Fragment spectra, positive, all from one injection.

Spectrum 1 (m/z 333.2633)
strong (>30%): 67.054 [C5H7+] 81.070 [C6H9+] 95.085 [C7H11+] 109.101 [C8H13+] 279.231 [C18H31O2+ (3 H2O lost)]
medium (5-30%): 69.070 [C5H9+] 91.054 [C7H7+] 93.070 [C7H9+] 97.065 97.101 [C7H13+] 107.086 [C8H11+] 121.101 [C9H13+] 123.117 [C9H15+] 135.117 [C10H15+] 147.117 [C11H15+] 161.132 [C12H17+] 261.221 [C18H29O+ (H8O4 lost)] 280.235
Assignment: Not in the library, but it fragments like 13,14-dihydro Prostaglandin F1-alpha (CCCCCC(O)CCC1C(O)CC(O)C1CCCCCCC(=O)O) offset by -26.0157 = -C2H2. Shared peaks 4, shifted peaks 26. That gives C18H36O5 ([M+H]+). Probably C2H2 fewer; the site is not known. The formula is firmer than the structure. Observed at 3.8 min.

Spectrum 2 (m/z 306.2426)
strong (>30%): 306.242 [C19H32NO2+ (precursor)]
medium (5-30%): 80.050 [C5H6N+] 90.977
weak (<5%): 69.070 [C5H9+] 77.945 83.086 [C6H11+] 86.073 86.097 [C5H12N+] 91.891 97.065 [C6H9O+] 106.108 203.032 251.121 266.172
Assignment: Ion formula C19H32NO2+; adduct and structure open. Confidence 1.00. Observed at 3.8 min.

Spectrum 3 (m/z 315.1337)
strong (>30%): 85.028 [C4H5O2+] 227.118 [C14H15N2O+ (C3H4O3 lost)] 255.113 [C15H15N2O2+ (C2H4O2 lost)] 269.128 [C16H17N2O2+ (CH2O2 lost)] 287.139 [C16H19N2O3+ (CO lost)] 297.123 [C17H17N2O3+ (H2O lost)] 315.134 [C17H19N2O4+ (precursor)]
medium (5-30%): 60.081 [C3H10N+] 64.978 81.070 [C6H9+] 85.065 [C5H9O+] 90.977 228.122 241.133 [C15H17N2O+ (C2H2O3 lost)] 243.112 [C14H15N2O2+ (C3H4O2 lost)] 253.134 [C16H17N2O+ (CH2O3 lost)] 256.116 298.127
Assignment: Ion formula C17H19N2O4+; adduct and structure open. Confidence 0.95. Observed at 3.8 min.
Structure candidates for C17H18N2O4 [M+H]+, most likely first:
- C=CC1=C(C)C(=O)NC1=Cc1[nH]c(C=O)c(CCC(=O)O)c1C, p=12%
- C=CC1=C(C)C(=Cc2[nH]c(C=O)c(CCC(=O)O)c2C)NC1=O, p=11%
- none of these, p=77%

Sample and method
Species: Homo sapiens
Mass spectrometer: Q Exactive
Study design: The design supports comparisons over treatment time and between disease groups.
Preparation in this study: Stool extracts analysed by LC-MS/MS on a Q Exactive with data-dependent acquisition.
Material: feces
Clinical group: Crohn's disease
Time: week 2
Study: Untargeted Metabolomics Samples UCSD
